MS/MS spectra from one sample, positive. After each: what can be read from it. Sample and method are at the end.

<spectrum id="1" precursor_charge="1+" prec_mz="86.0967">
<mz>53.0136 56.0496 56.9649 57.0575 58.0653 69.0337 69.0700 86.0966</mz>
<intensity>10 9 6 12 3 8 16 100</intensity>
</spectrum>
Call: Likely formula C5H11N ([M+H]+, ion C5H12N+). Retention time: 4.0 min.
Fragment ions: m/z 86.0966 C5H12N+ precursor | m/z 69.0700 C5H9+ loss of NH3 | m/z 58.0653 C3H8N+ loss of C2H4 | m/z 56.0496 C3H6N+ loss of C2H6
Candidates for C5H11N [M+H]+, with the chance of each: Piperidine, C1CCNCC1: 13% | Cyclopentylamine, NC1CCCC1: 8% | pentan-2-imine, CCCC(C)=N: 8% | something else: 71%

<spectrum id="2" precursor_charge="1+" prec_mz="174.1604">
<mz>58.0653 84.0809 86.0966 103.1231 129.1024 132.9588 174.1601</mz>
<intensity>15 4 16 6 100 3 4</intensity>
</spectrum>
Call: Composition C8H20N3O+; not identified further. Retention time: 4.1 min.
Fragment ions: m/z 174.1601 C8H20N3O+ precursor | m/z 129.1024 C6H13N2O+ loss of C2H7N | m/z 103.1231 C5H15N2+ loss of C3H5NO | m/z 86.0966 C5H12N+ loss of C3H8N2O | m/z 58.0653 C3H8N+ loss of C5H12N2O
Candidates for C8H19N3O [M+H]+, with the chance of each: 1-[3-(dimethylamino)propyl]-3-ethylurea, CCNC(=O)NCCCN(C)C: 30% | 3-[3-(dimethylamino)propyl]-1,1-dimethylurea, CN(C)CCCNC(=O)N(C)C: 3% | something else: 67%

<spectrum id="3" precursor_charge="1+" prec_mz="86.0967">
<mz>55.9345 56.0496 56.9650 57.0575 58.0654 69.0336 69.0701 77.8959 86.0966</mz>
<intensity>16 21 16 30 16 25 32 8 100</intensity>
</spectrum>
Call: Likely formula C5H11N ([M+H]+, ion C5H12N+). Retention time: 4.1 min.
Fragment ions: m/z 86.0966 C5H12N+ precursor | m/z 69.0701 C5H9+ loss of NH3 | m/z 58.0654 C3H8N+ loss of C2H4 | m/z 56.0496 C3H6N+ loss of C2H6
Candidates for C5H11N [M+H]+, with the chance of each: Piperidine, C1CCNCC1: 19% | Cyclopentylamine, NC1CCCC1: 8% | something else: 73%

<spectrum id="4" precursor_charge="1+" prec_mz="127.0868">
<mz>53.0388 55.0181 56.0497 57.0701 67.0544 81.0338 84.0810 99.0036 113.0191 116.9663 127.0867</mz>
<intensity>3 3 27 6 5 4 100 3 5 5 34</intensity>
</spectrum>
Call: Likely formula C6H10N2O ([M+H]+, ion C6H11N2O+). Retention time: 4.1 min.
Fragment ions: m/z 127.0867 C6H11N2O+ precursor | m/z 84.0810 C5H10N+ loss of HNCO | m/z 81.0338 C5H5O+ loss of CH6N2 | m/z 67.0544 C5H7+ loss of CH4N2O | m/z 57.0701 C4H9+ loss of C2H2N2O | m/z 56.0497 C3H6N+ loss of C3H5NO
Candidates for C6H10N2O [M+H]+, with the chance of each: C=CC1NC(=O)NC1C (in silico): 14% | 4-ethyl-5,6-dihydro-1H-pyrimidin-2-one, CCC1=NC(=O)NCC1: 10% | 5-ethyl-3,4-dihydro-1H-pyrimidin-2-one, CCC1=CNC(=O)NC1: 6% | 5-ethyl-4-methyl-1,3-oxazol-2-amine, CCc1oc(N)nc1C: 4% | 4-ethyl-5-methyl-1,3-oxazol-2-amine, CCc1nc(N)oc1C: 4% | something else: 62%

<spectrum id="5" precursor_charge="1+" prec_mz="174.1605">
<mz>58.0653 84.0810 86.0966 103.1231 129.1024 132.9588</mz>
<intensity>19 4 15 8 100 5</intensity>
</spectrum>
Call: Composition C8H20N3O+; not identified further. Retention time: 4.1 min.
Fragment ions: m/z 129.1024 C6H13N2O+ loss of C2H7N | m/z 103.1231 C5H15N2+ loss of C3H5NO | m/z 86.0966 C5H12N+ loss of C3H8N2O | m/z 58.0653 C3H8N+ loss of C5H12N2O
Candidates for C8H19N3O [M+H]+, with the chance of each: 1-[3-(dimethylamino)propyl]-3-ethylurea, CCNC(=O)NCCCN(C)C: 30% | 3-[3-(dimethylamino)propyl]-1,1-dimethylurea, CN(C)CCCNC(=O)N(C)C: 3% | something else: 67%

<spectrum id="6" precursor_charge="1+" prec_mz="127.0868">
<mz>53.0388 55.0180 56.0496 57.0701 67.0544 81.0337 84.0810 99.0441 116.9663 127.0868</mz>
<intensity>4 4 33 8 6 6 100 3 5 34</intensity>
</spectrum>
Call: Composition C6H11N2O+; not identified further. May be an in-source fragment. Retention time: 4.2 min.
Fragment ions: m/z 127.0868 C6H11N2O+ precursor | m/z 84.0810 C5H10N+ loss of HNCO | m/z 81.0337 C5H5O+ loss of CH6N2 | m/z 67.0544 C5H7+ loss of CH4N2O | m/z 57.0701 C4H9+ loss of C2H2N2O | m/z 56.0496 C3H6N+ loss of C3H5NO

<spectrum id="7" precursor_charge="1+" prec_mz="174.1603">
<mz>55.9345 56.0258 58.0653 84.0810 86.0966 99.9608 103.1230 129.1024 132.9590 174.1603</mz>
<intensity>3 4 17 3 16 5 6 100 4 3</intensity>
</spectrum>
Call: Composition C8H20N3O+; not identified further. Retention time: 4.2 min.
Fragment ions: m/z 174.1603 C8H20N3O+ precursor | m/z 129.1024 C6H13N2O+ loss of C2H7N | m/z 103.1230 C5H15N2+ loss of C3H5NO | m/z 86.0966 C5H12N+ loss of C3H8N2O | m/z 58.0653 C3H8N+ loss of C5H12N2O
Candidates for C8H19N3O [M+H]+, with the chance of each: 1-[3-(dimethylamino)propyl]-3-ethylurea, CCNC(=O)NCCCN(C)C: 30% | 3-[3-(dimethylamino)propyl]-1,1-dimethylurea, CN(C)CCCNC(=O)N(C)C: 3% | something else: 67%

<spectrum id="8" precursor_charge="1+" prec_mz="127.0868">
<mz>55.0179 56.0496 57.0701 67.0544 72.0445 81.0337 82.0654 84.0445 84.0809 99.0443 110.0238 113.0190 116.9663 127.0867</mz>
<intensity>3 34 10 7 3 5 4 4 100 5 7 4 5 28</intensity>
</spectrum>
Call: Composition C6H11N2O+; not identified further. May be an in-source fragment. Retention time: 4.2 min.
Fragment ions: m/z 127.0867 C6H11N2O+ precursor | m/z 84.0809 C5H10N+ loss of HNCO | m/z 84.0445 C4H6NO+ loss of C2H5N | m/z 82.0654 C5H8N+ loss of CH3NO | m/z 81.0337 C5H5O+ loss of CH6N2 | m/z 67.0544 C5H7+ loss of CH4N2O | m/z 57.0701 C4H9+ loss of C2H2N2O | m/z 56.0496 C3H6N+ loss of C3H5NO

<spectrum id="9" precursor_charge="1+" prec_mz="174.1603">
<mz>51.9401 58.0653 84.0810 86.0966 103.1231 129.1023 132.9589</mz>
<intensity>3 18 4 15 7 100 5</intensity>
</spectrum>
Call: Composition C8H20N3O+; not identified further. Retention time: 4.2 min.
Fragment ions: m/z 129.1023 C6H13N2O+ loss of C2H7N | m/z 103.1231 C5H15N2+ loss of C3H5NO | m/z 86.0966 C5H12N+ loss of C3H8N2O | m/z 84.0810 C5H10N+ loss of C3H10N2O | m/z 58.0653 C3H8N+ loss of C5H12N2O
Candidates for C8H19N3O [M+H]+, with the chance of each: 1-[3-(dimethylamino)propyl]-3-ethylurea, CCNC(=O)NCCCN(C)C: 30% | 3-[3-(dimethylamino)propyl]-1,1-dimethylurea, CN(C)CCCNC(=O)N(C)C: 3% | something else: 67%

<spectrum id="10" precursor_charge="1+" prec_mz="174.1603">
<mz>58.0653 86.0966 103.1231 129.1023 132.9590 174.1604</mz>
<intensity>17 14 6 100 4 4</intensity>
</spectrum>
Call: Composition C8H20N3O+; not identified further. Retention time: 4.3 min.
Fragment ions: m/z 174.1604 C8H20N3O+ precursor | m/z 129.1023 C6H13N2O+ loss of C2H7N | m/z 103.1231 C5H15N2+ loss of C3H5NO | m/z 86.0966 C5H12N+ loss of C3H8N2O | m/z 58.0653 C3H8N+ loss of C5H12N2O
Candidates for C8H19N3O [M+H]+, with the chance of each: 1-[3-(dimethylamino)propyl]-3-ethylurea, CCNC(=O)NCCCN(C)C: 30% | 3-[3-(dimethylamino)propyl]-1,1-dimethylurea, CN(C)CCCNC(=O)N(C)C: 3% | something else: 67%

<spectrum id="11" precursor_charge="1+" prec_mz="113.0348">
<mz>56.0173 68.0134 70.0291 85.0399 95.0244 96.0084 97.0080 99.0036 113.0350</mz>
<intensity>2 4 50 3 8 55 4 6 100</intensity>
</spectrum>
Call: Likely formula C4H4N2O2 ([M+H]+, ion C4H5N2O2+). Class: Diazines. Retention time: 4.3 min.
Fragment ions: m/z 113.0350 C4H5N2O2+ precursor | m/z 96.0084 C4H2NO2+ loss of NH3 | m/z 95.0244 C4H3N2O+ loss of H2O | m/z 85.0399 C3H5N2O+ loss of CO | m/z 70.0291 C3H4NO+ loss of HNCO | m/z 68.0134 C3H2NO+ loss of CH3NO
Candidates for C4H4N2O2 [M+H]+, with the chance of each: Uracil, O=c1cc[nH]c(=O)[nH]1: 39% | something else: 61%

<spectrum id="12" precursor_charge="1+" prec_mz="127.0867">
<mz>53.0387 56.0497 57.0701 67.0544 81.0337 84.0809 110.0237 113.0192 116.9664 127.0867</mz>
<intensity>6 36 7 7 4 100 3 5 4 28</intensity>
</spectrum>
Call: Likely formula C6H10N2O ([M+H]+, ion C6H11N2O+). Retention time: 4.3 min.
Fragment ions: m/z 127.0867 C6H11N2O+ precursor | m/z 84.0809 C5H10N+ loss of HNCO | m/z 81.0337 C5H5O+ loss of CH6N2 | m/z 67.0544 C5H7+ loss of CH4N2O | m/z 57.0701 C4H9+ loss of C2H2N2O | m/z 56.0497 C3H6N+ loss of C3H5NO | m/z 53.0387 C4H5+ loss of C2H6N2O
Candidates for C6H10N2O [M+H]+, with the chance of each: C=CC1NC(=O)NC1C (in silico): 14% | 4-ethyl-5,6-dihydro-1H-pyrimidin-2-one, CCC1=NC(=O)NCC1: 10% | 5-ethyl-3,4-dihydro-1H-pyrimidin-2-one, CCC1=CNC(=O)NC1: 6% | 5-ethyl-4-methyl-1,3-oxazol-2-amine, CCc1oc(N)nc1C: 4% | 4-ethyl-5-methyl-1,3-oxazol-2-amine, CCc1nc(N)oc1C: 4% | something else: 62%

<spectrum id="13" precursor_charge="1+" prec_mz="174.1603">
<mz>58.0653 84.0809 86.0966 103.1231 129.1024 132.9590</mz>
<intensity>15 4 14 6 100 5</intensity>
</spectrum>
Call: Composition C8H20N3O+; not identified further. Retention time: 4.3 min.
Fragment ions: m/z 129.1024 C6H13N2O+ loss of C2H7N | m/z 103.1231 C5H15N2+ loss of C3H5NO | m/z 86.0966 C5H12N+ loss of C3H8N2O | m/z 84.0809 C5H10N+ loss of C3H10N2O | m/z 58.0653 C3H8N+ loss of C5H12N2O
Candidates for C8H19N3O [M+H]+, with the chance of each: 1-[3-(dimethylamino)propyl]-3-ethylurea, CCNC(=O)NCCCN(C)C: 30% | 3-[3-(dimethylamino)propyl]-1,1-dimethylurea, CN(C)CCCNC(=O)N(C)C: 3% | something else: 67%

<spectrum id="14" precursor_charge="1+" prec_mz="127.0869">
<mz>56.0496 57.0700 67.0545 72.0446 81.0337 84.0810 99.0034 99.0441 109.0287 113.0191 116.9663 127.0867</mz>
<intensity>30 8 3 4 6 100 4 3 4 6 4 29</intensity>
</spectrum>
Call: Likely formula C6H10N2O ([M+H]+, ion C6H11N2O+). Retention time: 4.3 min.
Fragment ions: m/z 127.0867 C6H11N2O+ precursor | m/z 84.0810 C5H10N+ loss of HNCO | m/z 81.0337 C5H5O+ loss of CH6N2 | m/z 57.0700 C4H9+ loss of C2H2N2O | m/z 56.0496 C3H6N+ loss of C3H5NO
Candidates for C6H10N2O [M+H]+, with the chance of each: C=CC1NC(=O)NC1C (in silico): 14% | 4-ethyl-5,6-dihydro-1H-pyrimidin-2-one, CCC1=NC(=O)NCC1: 10% | 5-ethyl-3,4-dihydro-1H-pyrimidin-2-one, CCC1=CNC(=O)NC1: 6% | 5-ethyl-4-methyl-1,3-oxazol-2-amine, CCc1oc(N)nc1C: 4% | 4-ethyl-5-methyl-1,3-oxazol-2-amine, CCc1nc(N)oc1C: 4% | something else: 62%

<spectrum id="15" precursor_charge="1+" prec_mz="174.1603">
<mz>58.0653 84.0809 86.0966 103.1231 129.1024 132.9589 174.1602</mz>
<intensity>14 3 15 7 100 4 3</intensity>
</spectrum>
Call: Composition C8H20N3O+; not identified further. Retention time: 4.4 min.
Fragment ions: m/z 174.1602 C8H20N3O+ precursor | m/z 129.1024 C6H13N2O+ loss of C2H7N | m/z 103.1231 C5H15N2+ loss of C3H5NO | m/z 86.0966 C5H12N+ loss of C3H8N2O | m/z 58.0653 C3H8N+ loss of C5H12N2O
Candidates for C8H19N3O [M+H]+, with the chance of each: 1-[3-(dimethylamino)propyl]-3-ethylurea, CCNC(=O)NCCCN(C)C: 30% | 3-[3-(dimethylamino)propyl]-1,1-dimethylurea, CN(C)CCCNC(=O)N(C)C: 3% | something else: 67%

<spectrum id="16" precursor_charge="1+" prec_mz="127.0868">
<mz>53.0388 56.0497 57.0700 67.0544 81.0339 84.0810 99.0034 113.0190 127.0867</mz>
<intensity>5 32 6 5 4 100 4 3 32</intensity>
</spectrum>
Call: Likely formula C6H10N2O ([M+H]+, ion C6H11N2O+). Retention time: 4.4 min.
Fragment ions: m/z 127.0867 C6H11N2O+ precursor | m/z 84.0810 C5H10N+ loss of HNCO | m/z 81.0339 C5H5O+ loss of CH6N2 | m/z 67.0544 C5H7+ loss of CH4N2O | m/z 57.0700 C4H9+ loss of C2H2N2O | m/z 56.0497 C3H6N+ loss of C3H5NO | m/z 53.0388 C4H5+ loss of C2H6N2O
Candidates for C6H10N2O [M+H]+, with the chance of each: C=CC1NC(=O)NC1C (in silico): 14% | 4-ethyl-5,6-dihydro-1H-pyrimidin-2-one, CCC1=NC(=O)NCC1: 10% | 5-ethyl-3,4-dihydro-1H-pyrimidin-2-one, CCC1=CNC(=O)NC1: 6% | 5-ethyl-4-methyl-1,3-oxazol-2-amine, CCc1oc(N)nc1C: 4% | 4-ethyl-5-methyl-1,3-oxazol-2-amine, CCc1nc(N)oc1C: 4% | something else: 62%

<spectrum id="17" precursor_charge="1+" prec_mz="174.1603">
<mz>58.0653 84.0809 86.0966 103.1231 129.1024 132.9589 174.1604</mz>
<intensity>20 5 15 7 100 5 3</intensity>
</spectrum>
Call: Composition C8H20N3O+; not identified further. Retention time: 4.4 min.
Fragment ions: m/z 174.1604 C8H20N3O+ precursor | m/z 129.1024 C6H13N2O+ loss of C2H7N | m/z 103.1231 C5H15N2+ loss of C3H5NO | m/z 86.0966 C5H12N+ loss of C3H8N2O | m/z 84.0809 C5H10N+ loss of C3H10N2O | m/z 58.0653 C3H8N+ loss of C5H12N2O
Candidates for C8H19N3O [M+H]+, with the chance of each: 1-[3-(dimethylamino)propyl]-3-ethylurea, CCNC(=O)NCCCN(C)C: 30% | 3-[3-(dimethylamino)propyl]-1,1-dimethylurea, CN(C)CCCNC(=O)N(C)C: 3% | something else: 67%

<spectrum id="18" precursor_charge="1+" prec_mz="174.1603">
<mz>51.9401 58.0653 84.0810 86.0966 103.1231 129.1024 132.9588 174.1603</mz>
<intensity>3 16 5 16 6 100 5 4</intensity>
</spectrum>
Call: Composition C8H20N3O+; not identified further. Retention time: 4.4 min.
Fragment ions: m/z 174.1603 C8H20N3O+ precursor | m/z 129.1024 C6H13N2O+ loss of C2H7N | m/z 103.1231 C5H15N2+ loss of C3H5NO | m/z 86.0966 C5H12N+ loss of C3H8N2O | m/z 84.0810 C5H10N+ loss of C3H10N2O | m/z 58.0653 C3H8N+ loss of C5H12N2O
Candidates for C8H19N3O [M+H]+, with the chance of each: 1-[3-(dimethylamino)propyl]-3-ethylurea, CCNC(=O)NCCCN(C)C: 30% | 3-[3-(dimethylamino)propyl]-1,1-dimethylurea, CN(C)CCCNC(=O)N(C)C: 3% | something else: 67%

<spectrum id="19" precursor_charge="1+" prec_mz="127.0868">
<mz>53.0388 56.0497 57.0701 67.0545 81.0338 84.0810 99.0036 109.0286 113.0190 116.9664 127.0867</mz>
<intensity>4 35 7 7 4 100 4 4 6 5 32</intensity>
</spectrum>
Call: Likely formula C6H10N2O ([M+H]+, ion C6H11N2O+). Retention time: 4.5 min.
Fragment ions: m/z 127.0867 C6H11N2O+ precursor | m/z 84.0810 C5H10N+ loss of HNCO | m/z 67.0545 C5H7+ loss of CH4N2O | m/z 57.0701 C4H9+ loss of C2H2N2O | m/z 56.0497 C3H6N+ loss of C3H5NO | m/z 53.0388 C4H5+ loss of C2H6N2O
Candidates for C6H10N2O [M+H]+, with the chance of each: C=CC1NC(=O)NC1C (in silico): 14% | 4-ethyl-5,6-dihydro-1H-pyrimidin-2-one, CCC1=NC(=O)NCC1: 10% | 5-ethyl-3,4-dihydro-1H-pyrimidin-2-one, CCC1=CNC(=O)NC1: 6% | 5-ethyl-4-methyl-1,3-oxazol-2-amine, CCc1oc(N)nc1C: 4% | 4-ethyl-5-methyl-1,3-oxazol-2-amine, CCc1nc(N)oc1C: 4% | something else: 62%

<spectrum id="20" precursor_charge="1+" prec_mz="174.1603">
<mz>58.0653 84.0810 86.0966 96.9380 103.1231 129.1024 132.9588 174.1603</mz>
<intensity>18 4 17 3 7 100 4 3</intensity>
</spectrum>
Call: Composition C8H20N3O+; not identified further. Retention time: 4.5 min.
Fragment ions: m/z 174.1603 C8H20N3O+ precursor | m/z 129.1024 C6H13N2O+ loss of C2H7N | m/z 103.1231 C5H15N2+ loss of C3H5NO | m/z 86.0966 C5H12N+ loss of C3H8N2O | m/z 58.0653 C3H8N+ loss of C5H12N2O
Candidates for C8H19N3O [M+H]+, with the chance of each: 1-[3-(dimethylamino)propyl]-3-ethylurea, CCNC(=O)NCCCN(C)C: 30% | 3-[3-(dimethylamino)propyl]-1,1-dimethylurea, CN(C)CCCNC(=O)N(C)C: 3% | something else: 67%

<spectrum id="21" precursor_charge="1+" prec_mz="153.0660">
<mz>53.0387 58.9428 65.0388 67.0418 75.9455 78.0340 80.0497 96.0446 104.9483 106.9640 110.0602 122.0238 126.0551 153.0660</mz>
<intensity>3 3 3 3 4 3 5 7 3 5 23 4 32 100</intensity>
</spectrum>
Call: Best structure, with high confidence: N1-Methyl-2-pyridone-5-carboxamide, Cn1cc(C(N)=O)ccc1=O (C7H8N2O2, [M+H]+). Retention time: 4.5 min.
Fragment ions: m/z 153.0660 C7H9N2O2+ precursor | m/z 126.0551 C6H8NO2+ loss of HCN | m/z 122.0238 C6H4NO2+ loss of CH5N | m/z 110.0602 C6H8NO+ loss of HNCO | m/z 96.0446 C5H6NO+ loss of C2H3NO | m/z 80.0497 C5H6N+ loss of C2H3NO2 | m/z 78.0340 C5H4N+ loss of C2H5NO2 | m/z 65.0388 C5H5+ loss of C2H4N2O2 | m/z 53.0387 C4H5+ loss of C3H4N2O2
Candidates for C7H8N2O2 [M+H]+, with the chance of each: N1-Methyl-2-pyridone-5-carboxamide, Cn1cc(C(N)=O)ccc1=O: 93% | something else: 7%

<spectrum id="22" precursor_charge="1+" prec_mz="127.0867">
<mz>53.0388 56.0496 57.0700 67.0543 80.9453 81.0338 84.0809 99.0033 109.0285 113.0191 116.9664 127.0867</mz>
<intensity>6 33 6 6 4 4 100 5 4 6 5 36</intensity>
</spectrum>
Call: Likely formula C6H10N2O ([M+H]+, ion C6H11N2O+). Retention time: 4.5 min.
Fragment ions: m/z 127.0867 C6H11N2O+ precursor | m/z 84.0809 C5H10N+ loss of HNCO | m/z 67.0543 C5H7+ loss of CH4N2O | m/z 57.0700 C4H9+ loss of C2H2N2O | m/z 56.0496 C3H6N+ loss of C3H5NO | m/z 53.0388 C4H5+ loss of C2H6N2O
Candidates for C6H10N2O [M+H]+, with the chance of each: C=CC1NC(=O)NC1C (in silico): 14% | 4-ethyl-5,6-dihydro-1H-pyrimidin-2-one, CCC1=NC(=O)NCC1: 10% | 5-ethyl-3,4-dihydro-1H-pyrimidin-2-one, CCC1=CNC(=O)NC1: 6% | 5-ethyl-4-methyl-1,3-oxazol-2-amine, CCc1oc(N)nc1C: 4% | 4-ethyl-5-methyl-1,3-oxazol-2-amine, CCc1nc(N)oc1C: 4% | something else: 62%

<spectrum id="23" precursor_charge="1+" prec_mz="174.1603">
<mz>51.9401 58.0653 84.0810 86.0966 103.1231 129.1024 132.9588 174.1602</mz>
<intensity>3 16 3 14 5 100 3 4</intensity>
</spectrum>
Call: Composition C8H20N3O+; not identified further. Retention time: 4.5 min.
Fragment ions: m/z 174.1602 C8H20N3O+ precursor | m/z 129.1024 C6H13N2O+ loss of C2H7N | m/z 103.1231 C5H15N2+ loss of C3H5NO | m/z 86.0966 C5H12N+ loss of C3H8N2O | m/z 58.0653 C3H8N+ loss of C5H12N2O
Candidates for C8H19N3O [M+H]+, with the chance of each: 1-[3-(dimethylamino)propyl]-3-ethylurea, CCNC(=O)NCCCN(C)C: 30% | 3-[3-(dimethylamino)propyl]-1,1-dimethylurea, CN(C)CCCNC(=O)N(C)C: 3% | something else: 67%

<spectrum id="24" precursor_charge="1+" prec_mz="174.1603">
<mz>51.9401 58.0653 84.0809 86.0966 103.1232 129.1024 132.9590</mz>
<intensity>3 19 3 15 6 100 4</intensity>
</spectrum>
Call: Composition C8H20N3O+; not identified further. Retention time: 4.6 min.
Fragment ions: m/z 129.1024 C6H13N2O+ loss of C2H7N | m/z 103.1232 C5H15N2+ loss of C3H5NO | m/z 86.0966 C5H12N+ loss of C3H8N2O | m/z 58.0653 C3H8N+ loss of C5H12N2O
Candidates for C8H19N3O [M+H]+, with the chance of each: 1-[3-(dimethylamino)propyl]-3-ethylurea, CCNC(=O)NCCCN(C)C: 30% | 3-[3-(dimethylamino)propyl]-1,1-dimethylurea, CN(C)CCCNC(=O)N(C)C: 3% | something else: 67%

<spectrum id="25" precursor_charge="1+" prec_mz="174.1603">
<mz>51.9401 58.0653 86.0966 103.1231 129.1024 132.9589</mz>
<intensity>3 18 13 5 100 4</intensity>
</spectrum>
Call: Composition C8H20N3O+; not identified further. Retention time: 4.6 min.
Fragment ions: m/z 129.1024 C6H13N2O+ loss of C2H7N | m/z 103.1231 C5H15N2+ loss of C3H5NO | m/z 86.0966 C5H12N+ loss of C3H8N2O | m/z 58.0653 C3H8N+ loss of C5H12N2O
Candidates for C8H19N3O [M+H]+, with the chance of each: 1-[3-(dimethylamino)propyl]-3-ethylurea, CCNC(=O)NCCCN(C)C: 30% | 3-[3-(dimethylamino)propyl]-1,1-dimethylurea, CN(C)CCCNC(=O)N(C)C: 3% | something else: 67%

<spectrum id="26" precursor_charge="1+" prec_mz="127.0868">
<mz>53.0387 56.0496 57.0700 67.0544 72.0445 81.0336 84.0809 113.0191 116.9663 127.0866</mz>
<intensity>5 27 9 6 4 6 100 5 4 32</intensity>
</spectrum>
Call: Likely formula C6H10N2O ([M+H]+, ion C6H11N2O+). Retention time: 4.6 min.
Fragment ions: m/z 127.0866 C6H11N2O+ precursor | m/z 84.0809 C5H10N+ loss of HNCO | m/z 81.0336 C5H5O+ loss of CH6N2 | m/z 67.0544 C5H7+ loss of CH4N2O | m/z 57.0700 C4H9+ loss of C2H2N2O | m/z 56.0496 C3H6N+ loss of C3H5NO | m/z 53.0387 C4H5+ loss of C2H6N2O
Candidates for C6H10N2O [M+H]+, with the chance of each: C=CC1NC(=O)NC1C (in silico): 14% | 4-ethyl-5,6-dihydro-1H-pyrimidin-2-one, CCC1=NC(=O)NCC1: 10% | 5-ethyl-3,4-dihydro-1H-pyrimidin-2-one, CCC1=CNC(=O)NC1: 6% | 5-ethyl-4-methyl-1,3-oxazol-2-amine, CCc1oc(N)nc1C: 4% | 4-ethyl-5-methyl-1,3-oxazol-2-amine, CCc1nc(N)oc1C: 4% | something else: 62%

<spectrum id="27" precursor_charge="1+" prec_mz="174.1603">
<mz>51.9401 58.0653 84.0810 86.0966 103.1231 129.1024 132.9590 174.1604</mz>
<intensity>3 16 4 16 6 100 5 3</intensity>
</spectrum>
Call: Composition C8H20N3O+; not identified further. Retention time: 4.7 min.
Fragment ions: m/z 174.1604 C8H20N3O+ precursor | m/z 129.1024 C6H13N2O+ loss of C2H7N | m/z 103.1231 C5H15N2+ loss of C3H5NO | m/z 86.0966 C5H12N+ loss of C3H8N2O | m/z 58.0653 C3H8N+ loss of C5H12N2O
Candidates for C8H19N3O [M+H]+, with the chance of each: 1-[3-(dimethylamino)propyl]-3-ethylurea, CCNC(=O)NCCCN(C)C: 30% | 3-[3-(dimethylamino)propyl]-1,1-dimethylurea, CN(C)CCCNC(=O)N(C)C: 3% | something else: 67%

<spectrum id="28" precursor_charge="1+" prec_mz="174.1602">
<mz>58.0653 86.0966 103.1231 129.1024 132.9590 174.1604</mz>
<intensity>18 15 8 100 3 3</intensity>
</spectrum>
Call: Composition C8H20N3O+; not identified further. Retention time: 4.7 min.
Fragment ions: m/z 174.1604 C8H20N3O+ precursor | m/z 129.1024 C6H13N2O+ loss of C2H7N | m/z 103.1231 C5H15N2+ loss of C3H5NO | m/z 86.0966 C5H12N+ loss of C3H8N2O | m/z 58.0653 C3H8N+ loss of C5H12N2O
Candidates for C8H19N3O [M+H]+, with the chance of each: 1-[3-(dimethylamino)propyl]-3-ethylurea, CCNC(=O)NCCCN(C)C: 30% | 3-[3-(dimethylamino)propyl]-1,1-dimethylurea, CN(C)CCCNC(=O)N(C)C: 3% | something else: 67%

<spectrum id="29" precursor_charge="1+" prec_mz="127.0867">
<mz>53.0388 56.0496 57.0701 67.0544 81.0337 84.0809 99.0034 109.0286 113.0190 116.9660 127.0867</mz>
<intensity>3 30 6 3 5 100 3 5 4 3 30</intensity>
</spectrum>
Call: Likely formula C6H10N2O ([M+H]+, ion C6H11N2O+). Retention time: 4.8 min.
Fragment ions: m/z 127.0867 C6H11N2O+ precursor | m/z 84.0809 C5H10N+ loss of HNCO | m/z 81.0337 C5H5O+ loss of CH6N2 | m/z 57.0701 C4H9+ loss of C2H2N2O | m/z 56.0496 C3H6N+ loss of C3H5NO
Candidates for C6H10N2O [M+H]+, with the chance of each: C=CC1NC(=O)NC1C (in silico): 14% | 4-ethyl-5,6-dihydro-1H-pyrimidin-2-one, CCC1=NC(=O)NCC1: 10% | 5-ethyl-3,4-dihydro-1H-pyrimidin-2-one, CCC1=CNC(=O)NC1: 6% | 5-ethyl-4-methyl-1,3-oxazol-2-amine, CCc1oc(N)nc1C: 4% | 4-ethyl-5-methyl-1,3-oxazol-2-amine, CCc1nc(N)oc1C: 4% | something else: 62%

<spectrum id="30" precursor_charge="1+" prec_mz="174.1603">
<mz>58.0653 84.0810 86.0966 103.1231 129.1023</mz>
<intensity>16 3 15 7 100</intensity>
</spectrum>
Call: Composition C8H20N3O+; not identified further. Retention time: 4.8 min.
Fragment ions: m/z 129.1023 C6H13N2O+ loss of C2H7N | m/z 103.1231 C5H15N2+ loss of C3H5NO | m/z 86.0966 C5H12N+ loss of C3H8N2O | m/z 58.0653 C3H8N+ loss of C5H12N2O
Candidates for C8H19N3O [M+H]+, with the chance of each: 1-[3-(dimethylamino)propyl]-3-ethylurea, CCNC(=O)NCCCN(C)C: 30% | 3-[3-(dimethylamino)propyl]-1,1-dimethylurea, CN(C)CCCNC(=O)N(C)C: 3% | something else: 67%

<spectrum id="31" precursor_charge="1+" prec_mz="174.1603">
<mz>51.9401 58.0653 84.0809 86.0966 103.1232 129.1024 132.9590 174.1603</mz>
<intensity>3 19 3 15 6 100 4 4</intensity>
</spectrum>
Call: Composition C8H20N3O+; not identified further. Retention time: 4.8 min.
Fragment ions: m/z 174.1603 C8H20N3O+ precursor | m/z 129.1024 C6H13N2O+ loss of C2H7N | m/z 103.1232 C5H15N2+ loss of C3H5NO | m/z 86.0966 C5H12N+ loss of C3H8N2O | m/z 58.0653 C3H8N+ loss of C5H12N2O
Candidates for C8H19N3O [M+H]+, with the chance of each: 1-[3-(dimethylamino)propyl]-3-ethylurea, CCNC(=O)NCCCN(C)C: 30% | 3-[3-(dimethylamino)propyl]-1,1-dimethylurea, CN(C)CCCNC(=O)N(C)C: 3% | something else: 67%

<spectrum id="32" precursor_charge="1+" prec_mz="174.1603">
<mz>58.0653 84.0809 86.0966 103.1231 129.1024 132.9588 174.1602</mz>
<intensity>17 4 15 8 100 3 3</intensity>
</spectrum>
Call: Composition C8H20N3O+; not identified further. Retention time: 4.9 min.
Fragment ions: m/z 174.1602 C8H20N3O+ precursor | m/z 129.1024 C6H13N2O+ loss of C2H7N | m/z 103.1231 C5H15N2+ loss of C3H5NO | m/z 86.0966 C5H12N+ loss of C3H8N2O | m/z 58.0653 C3H8N+ loss of C5H12N2O
Candidates for C8H19N3O [M+H]+, with the chance of each: 1-[3-(dimethylamino)propyl]-3-ethylurea, CCNC(=O)NCCCN(C)C: 30% | 3-[3-(dimethylamino)propyl]-1,1-dimethylurea, CN(C)CCCNC(=O)N(C)C: 3% | something else: 67%

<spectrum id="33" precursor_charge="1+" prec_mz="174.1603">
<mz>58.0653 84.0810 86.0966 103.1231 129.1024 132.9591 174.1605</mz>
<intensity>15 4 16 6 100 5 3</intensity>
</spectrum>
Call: Composition C8H20N3O+; not identified further. Retention time: 4.9 min.
Fragment ions: m/z 174.1605 C8H20N3O+ precursor | m/z 129.1024 C6H13N2O+ loss of C2H7N | m/z 103.1231 C5H15N2+ loss of C3H5NO | m/z 86.0966 C5H12N+ loss of C3H8N2O | m/z 58.0653 C3H8N+ loss of C5H12N2O
Candidates for C8H19N3O [M+H]+, with the chance of each: 1-[3-(dimethylamino)propyl]-3-ethylurea, CCNC(=O)NCCCN(C)C: 30% | 3-[3-(dimethylamino)propyl]-1,1-dimethylurea, CN(C)CCCNC(=O)N(C)C: 3% | something else: 67%

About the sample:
Source: Mus musculus
Instrument: Orbitrap ID-X
Preparation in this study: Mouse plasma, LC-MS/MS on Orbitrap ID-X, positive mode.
Material: plasma
Treatment: Daboia russelii venom
Method: positive mode, Orbitrap ID-X
Time: 3 h
Data set: Snake Metabolomics bothrops Daboia
Accession: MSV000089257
